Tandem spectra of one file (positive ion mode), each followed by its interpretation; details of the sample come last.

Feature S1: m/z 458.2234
big peaks, 50-100%:
69.0343 [C4H5O+]; 87.0447 [C4H7O2+]; 87.0811 [C5H11O+]; 97.0290 [C5H5O2+]; 115.0393 [C5H7O3+]; 147.1017 [C7H15O3+]
mid-size peaks, 15-50%:
69.0707 [C5H9+]; 72.0817; 85.0292 [C4H5O2+]; 86.0971; 119.1071 [C6H15O2+]; 133.0497 [C5H9O4+]
small peaks, 0-15%:
55.0551; 57.0344 [C3H5O+]; 59.0500; 70.0659; 81.0342; 84.0450; 84.0814; 110.0716; 114.0918; 120.0813; 129.1025; 136.0754; 140.1832; 143.1179; 145.0497; 150.0767; 171.1123; 256.7900; 259.0809; 279.1439 [C12H23O7+ (loss of C6H13NO5)]; 295.1029 [C11H19O9+ (loss of C7H17NO3)]; 333.0229; 342.8238
Annotation?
Ion formula C18H36NO12+; adduct and structure open. Likely class: Fatty Acyls. CE 27.5.

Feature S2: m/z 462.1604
big peaks, 50-100%:
177.0546 [C10H9O3+]
mid-size peaks, 15-50%:
145.0285 [C9H5O2+]
small peaks, 0-15%:
117.0337; 149.0597
Identity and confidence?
Likely formula C19H24O12 ([M+NH4]+, ion C19H28NO12+). CE 27.5.

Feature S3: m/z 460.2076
big peaks, 50-100%:
137.0598 [C8H9O2+]; 159.0919 [C10H11N2+]; 442.1972 [C23H28N3O6+ (loss of H2O)]
mid-size peaks, 15-50%:
74.0608 [C3H8NO+]; 109.0652 [C7H9O+]; 146.0601 [C9H8NO+]; 188.0708 [C11H10NO2+]; 192.1022 [C11H14NO2+]; 210.1126 [C11H16NO3+]; 238.1076 [C12H16NO4+]; 256.1185 [C12H18NO5+]; 460.2061 [C23H30N3O7+ (precursor)]
small peaks, 0-15%:
56.0504; 70.0657; 81.0708 [C6H9+]; 91.0551; 93.0704; 98.0604; 102.0556 [C4H8NO2+]; 114.0915; 120.0658; 124.0393 [C6H6NO2+]; 130.0652 [C9H8N+]; 132.0809 [C9H10N+]; 164.1070 [C10H14NO+]; 170.0447 [C7H8NO4+]; 170.0590; 205.0969; 277.1328; 295.1441 [C18H19N2O2+ (loss of C5H11NO5)]; 313.1532; 341.1497 [C19H21N2O4+ (loss of C4H9NO3)]; 359.1579; 396.1893; 414.2020 [C22H28N3O5+ (loss of CH2O2)]; 442.2591
What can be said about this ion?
Likely formula C23H29N3O7 ([M+H]+, ion C23H30N3O7+). CE 27.5.
Candidates for C23H29N3O7 [M+H]+, with the chance of each: CC(O)C(NC(=O)CCCCC=CC(=O)NC(Cc1c[nH]c2ccccc12)C(=O)O)C(=O)O (in silico) 0.18; other 0.82

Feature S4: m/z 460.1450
big peaks, 50-100%:
177.0547 [C10H9O3+]
mid-size peaks, 15-50%:
81.0343 [C5H5O+]; 85.0291 [C4H5O2+]; 87.0085 [C3H3O3+]; 97.0290 [C5H5O2+]; 105.0188 [C3H5O4+]; 109.0288 [C6H5O2+]; 127.0393 [C6H7O3+]; 145.0285 [C9H5O2+]; 195.0652 [C10H11O4+]
small peaks, 0-15%:
53.0396; 55.0188 [C3H3O+]; 61.0292; 69.0344 [C4H5O+]; 71.0499; 72.0815; 73.0293 [C3H5O2+]; 86.0971; 99.0446 [C5H7O2+]; 123.0805; 129.0184; 145.0495 [C6H9O4+]; 159.0289 [C6H7O5+]; 165.0911 [C10H13O2+]; 231.0496 [C9H11O7+]; 263.1284; 425.1075 [C19H21O11+ (loss of H2O + NH3)]
What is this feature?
Ion formula C19H26NO12+; adduct and structure open. Likely class: Organooxygen compounds. CE 27.5.

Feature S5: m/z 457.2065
big peaks, 50-100%:
133.1013 [C10H13+]; 137.0962 [C9H13O+]; 191.1430 [C13H19O+]
mid-size peaks, 15-50%:
107.0859 [C8H11+]
small peaks, 0-15%:
69.0342 [C4H5O+]; 79.0549; 81.0707 [C6H9+]; 85.0291; 86.0970; 107.0495; 109.0653 [C7H9O+]; 109.1015 [C8H13+]; 121.1015 [C9H13+]; 127.0391; 135.0806 [C9H11O+]; 149.1325 [C11H17+]; 173.1324 [C13H17+]; 209.1538 [C13H21O2+]; 421.1859
What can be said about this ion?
Ion formula C22H33O10+; adduct and structure open. Likely class: Fatty Acyls. CE 27.5.

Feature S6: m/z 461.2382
big peaks, 50-100%:
121.1014 [C9H13+]; 177.1639 [C13H21+]
mid-size peaks, 15-50%:
95.0861 [C7H11+]; 99.0810 [C6H11O+]; 107.0861 [C8H11+]; 195.1745 [C13H23O+]; 213.1850 [C13H25O2+]
small peaks, 0-15%:
55.0551; 67.0550; 69.0343 [C4H5O+]; 69.0707 [C5H9+]; 71.0499; 79.0548; 81.0344; 81.0707 [C6H9+]; 83.0863 [C6H11+]; 85.0291 [C4H5O2+]; 85.0653; 87.0083 [C3H3O3+]; 93.0704 [C7H9+]; 97.0290 [C5H5O2+]; 97.1017 [C7H13+]; 105.0186 [C3H5O4+]; 109.0286; 109.1017 [C8H13+]; 111.0808 [C7H11O+]; 114.0916; 123.1170; 125.0964 [C8H13O+]; 127.0392 [C6H7O3+]; 135.1170 [C10H15+]; 137.1328 [C10H17+]; 145.0494; 149.1324 [C11H17+]; 231.0500
Which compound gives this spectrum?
Ion formula C22H37O10+; adduct and structure open. CE 27.5.

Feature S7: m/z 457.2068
big peaks, 50-100%:
133.1013 [C10H13+]; 137.0962 [C9H13O+]; 191.1431 [C13H19O+]
mid-size peaks, 15-50%:
107.0860 [C8H11+]
small peaks, 0-15%:
67.0550; 69.0343 [C4H5O+]; 69.0707; 79.0550; 81.0707 [C6H9+]; 83.0497; 85.0291; 91.0547; 98.9846; 105.0701; 107.0496; 109.0652; 109.1016 [C8H13+]; 119.0856; 121.1014 [C9H13+]; 123.1171; 127.0396; 131.0856; 135.0806 [C9H11O+]; 147.1170 [C11H15+]; 149.1326 [C11H17+]; 163.1480; 173.1324 [C13H17+]; 209.1537 [C13H21O2+]; 267.1588; 285.1703 [C15H25O5+ (loss of C7H8O5)]; 421.1816
What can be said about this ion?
Likely formula C22H32O10 ([M+H]+, ion C22H33O10+). Likely class: Fatty Acyls. CE 27.5.
Candidates for C22H32O10 [M+H]+, with the chance of each: CC1=CC(=O)CC(C)(C)C1C=CC(C)OC1OC(COC(=O)CC(=O)O)C(O)C(O)C1O (in silico) 0.21; other 0.79

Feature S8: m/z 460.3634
big peaks, 50-100%:
215.1279 [C11H19O4+]
mid-size peaks, 15-50%:
460.3639 [C25H50NO6+ (precursor)]
small peaks, 0-15%:
55.0552; 67.0552; 83.0863 [C6H11+]; 97.1018 [C7H13+]; 107.0859; 125.0963 [C8H13O+]; 189.1120
What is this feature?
Formula only (level 4): ion C25H50NO6+; adduct uncertain. CE 27.5.

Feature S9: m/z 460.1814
big peaks, 50-100%:
292.1179 [C15H18NO5+ (loss of C5H12O6)]; 310.1286 [C15H20NO6+ (loss of C5H10O5)]
mid-size peaks, 15-50%:
73.0293 [C3H5O2+]; 97.0290 [C5H5O2+]; 120.0810 [C8H10N+]; 166.0864 [C9H12NO2+]; 246.1122 [C14H16NO3+]; 264.1229 [C14H18NO4+ (loss of C6H12O7)]; 424.1602 [C20H26NO9+ (loss of 2 H2O)]; 442.1707 [C20H28NO10+ (loss of H2O)]
small peaks, 0-15%:
57.0343; 61.0292 [C2H5O2+]; 72.0815 [C4H10N+]; 85.0292 [C4H5O2+]; 91.0549 [C7H7+]; 112.0395 [C5H6NO2+]; 115.0391; 119.0707 [C5H11O3+]; 127.0394 [C6H7O3+]; 128.0709 [C6H10NO2+]; 130.0650; 132.0810 [C9H10N+]; 143.0577; 144.0807; 156.0809; 161.0679; 178.0870 [C10H12NO2+]; 198.0917 [C13H12NO+]; 216.1025; 244.0970 [C14H14NO3+]; 460.1803 [C20H30NO11+ (precursor)]
Annotation?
Ion formula C20H30NO11+; adduct and structure open. CE 27.5.

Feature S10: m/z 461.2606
big peaks, 50-100%:
86.0971 [C5H12N+]
mid-size peaks, 15-50%:
171.0763 [C7H11N2O3+]; 330.1656 [C14H24N3O6+ (loss of C6H13NO2)]
small peaks, 0-15%:
69.0706 [C5H9+]; 74.0608 [C3H8NO+]; 84.0452; 84.0816; 101.0716; 129.0660 [C5H9N2O2+]; 145.0975 [C6H13N2O2+]; 189.0869 [C7H13N2O4+]; 201.1235 [C9H17N2O3+]; 217.0820 [C8H13N2O5+]; 245.1858 [C12H25N2O3+]; 302.1707
Which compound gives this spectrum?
Likely formula C20H36N4O8 ([M+H]+, ion C20H37N4O8+). Likely class: Polypeptides. CE 27.5.

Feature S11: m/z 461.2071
big peaks, 50-100%:
461.2072 [C27H29N2O5+ (precursor)]
small peaks, 0-15%:
79.0549 [C6H7+]; 149.0238 [C8H5O3+]; 193.0487; 200.1286 [C10H18NO3+]; 318.0758 [C19H12NO4+ (loss of C8H17NO)]; 332.0913 [C20H14NO4+ (loss of C7H15NO)]; 333.0996 [C20H15NO4+•]; 349.2365; 404.1837; 416.1866 [C26H26NO4+ (loss of CH3NO)]; 432.1816 [C26H26NO5+ (loss of CH3N)]; 443.1955; 444.1780
Which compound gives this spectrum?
Ion formula C27H29N2O5+; adduct and structure open. CE 27.5.

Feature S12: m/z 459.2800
big peaks, 50-100%:
89.0604 [C4H9O2+ (piece *CCOCCO)]
mid-size peaks, 15-50%:
133.0861 [C6H13O3+ (piece *CCOCCOCCO)]; 177.1122 [C8H17O4+ (piece *CCOCCOCCOCCO)]
small peaks, 0-15%:
60.0565; 70.0659; 72.0815; 86.0972; 87.0447 [C4H7O2+]; 221.1381 [C10H21O5+ (piece *CCOCCOCCOCCOCCO)]
Which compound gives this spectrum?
[M+H]+ of C20H42O11: decaethylene glycol, OCCOCCOCCOCCOCCOCCOCCOCCOCCOCCO. Likely class: Organooxygen compounds. CE 27.5.
Candidates for C20H42O11 [M+H]+, with the chance of each: decaethylene glycol, OCCOCCOCCOCCOCCOCCOCCOCCOCCOCCO 0.91; other 0.09

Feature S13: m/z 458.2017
big peaks, 50-100%:
120.0810 [C8H10N+]; 166.0862 [C9H12NO2+]
small peaks, 0-15%:
103.0550; 131.0492 [C9H7O+]; 149.0599
Best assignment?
Tentative composition C21H32NO10+. Likely class: Carboxylic acids and derivatives. CE 27.5.

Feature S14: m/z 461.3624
big peaks, 50-100%:
81.0706 [C6H9+]; 95.0861 [C7H11+]; 137.0598 [C8H9O2+]; 173.0960 [C12H13O+]; 187.1118 [C13H15O+]; 401.3400; 443.3518 [C29H47O3+ (loss of H2O)]
mid-size peaks, 15-50%:
55.0551 [C4H7+]; 57.0708 [C4H9+]; 69.0707 [C5H9+]; 71.0863 [C5H11+]; 83.0862 [C6H11+]; 85.1018 [C6H13+]; 97.1018 [C7H13+]; 109.1015 [C8H13+]; 127.0390 [C6H7O3+]; 151.0759 [C9H11O2+]; 159.1171 [C12H15+]; 177.0912 [C11H13O2+]; 205.1225 [C13H17O2+]; 335.3293; 383.3315 [C27H43O+ (loss of C2H6O3)]; 425.3408 [C29H45O2+ (loss of 2 H2O)]; 461.3557
small peaks, 0-15%:
93.0705 [C7H9+]; 107.0860 [C8H11+]; 111.1171 [C8H15+]; 121.1013 [C9H13+]; 123.1169 [C9H15+]; 133.0650 [C9H9O+]; 135.1172 [C10H15+]; 137.1330 [C10H17+]; 191.1073 [C12H15O2+]; 229.1225 [C15H17O2+]; 317.3207 [C23H41+ (loss of C6H8O4)]; 397.3467 [C28H45O+ (loss of CH2O2 + H2O)]
What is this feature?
Ion formula C29H49O4+; adduct and structure open. CE 27.5.

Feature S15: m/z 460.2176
big peaks, 50-100%:
165.0911 [C10H13O2+]
mid-size peaks, 15-50%:
123.0807 [C8H11O+]; 263.1277 [C15H19O4+ (loss of C6H15NO6)]
small peaks, 0-15%:
72.0816; 85.0291 [C4H5O2+]; 97.0653; 173.0554; 199.1118; 233.1168; 281.1381 [C15H21O5+ (loss of C6H13NO5)]
Which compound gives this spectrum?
Tentative composition C21H34NO10+. CE 27.5.

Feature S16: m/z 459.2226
big peaks, 50-100%:
109.1016 [C8H13+]; 137.0962 [C9H13O+]; 193.1589 [C13H21O+]
mid-size peaks, 15-50%:
83.0499 [C5H7O+]; 85.0292 [C4H5O2+]; 95.0497 [C6H7O+]
small peaks, 0-15%:
67.0552 [C5H7+]; 69.0342 [C4H5O+]; 72.0816; 81.0343 [C5H5O+]; 81.0706 [C6H9+]; 86.0971; 87.0082 [C3H3O3+]; 95.0861 [C7H11+]; 97.0288 [C5H5O2+]; 99.0447 [C5H7O2+]; 99.0810 [C6H11O+]; 105.0190 [C3H5O4+]; 107.0861 [C8H11+]; 109.0290 [C6H5O2+]; 109.0652 [C7H9O+]; 121.1012 [C9H13+]; 123.1169 [C9H15+]; 127.0394 [C6H7O3+]; 133.1016 [C10H13+]; 135.0807 [C9H11O+]; 135.1171 [C10H15+]; 137.0600 [C8H9O2+]; 155.1066 [C9H15O2+]; 159.0293 [C6H7O5+]; 165.1636 [C12H21+]; 175.1486 [C13H19+]; 211.1692 [C13H23O2+]; 405.1888; 423.2033 [C22H31O8+ (loss of 2 H2O)]; 459.2223 [C22H35O10+ (precursor)]
What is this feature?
Likely formula C22H34O10 ([M+H]+, ion C22H35O10+). CE 27.5.
Candidates for C22H34O10 [M+H]+, with the chance of each: CC1=CC(=O)CC(C)(C)C1CCC(C)OC1OC(COC(=O)CC(=O)O)C(O)C(O)C1O 0.30; other 0.70

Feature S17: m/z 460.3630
big peaks, 50-100%:
215.1279 [C11H19O4+]
mid-size peaks, 15-50%:
460.3633 [C25H50NO6+ (precursor)]
small peaks, 0-15%:
55.0552; 67.0551; 83.0862 [C6H11+]; 97.1017 [C7H13+]; 107.0860; 125.0964 [C8H13O+]; 189.1116
Annotation?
Formula only (level 4): ion C25H50NO6+; adduct uncertain. CE 27.5.

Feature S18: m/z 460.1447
big peaks, 50-100%:
177.0546 [C10H9O3+]
mid-size peaks, 15-50%:
81.0342 [C5H5O+]; 85.0291 [C4H5O2+]; 87.0084 [C3H3O3+]; 97.0290 [C5H5O2+]; 105.0187 [C3H5O4+]; 109.0288 [C6H5O2+]; 127.0392 [C6H7O3+]; 145.0286 [C9H5O2+]; 195.0653 [C10H11O4+]
small peaks, 0-15%:
55.0187 [C3H3O+]; 69.0344 [C4H5O+]; 71.0499; 73.0291 [C3H5O2+]; 99.0445 [C5H7O2+]; 145.0495 [C6H9O4+]; 159.0286 [C6H7O5+]; 231.0492; 425.1057
Best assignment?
Likely formula C19H22O12 ([M+NH4]+, ion C19H26NO12+). Likely class: Organooxygen compounds. CE 27.5.
Candidates for C19H22O12 [M+NH4]+, with the chance of each: COc1cc(C=CC(=O)O)ccc1OC1OC(COC(=O)CC(=O)O)C(O)C(O)C1O (in silico) 0.15; other 0.85

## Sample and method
Source given for the study: Astragalus membranaceus
MS platform: Q Exactive
Data set: Reference metabolome of Astragalus membranaceus, several tissues, redundant spectra removed
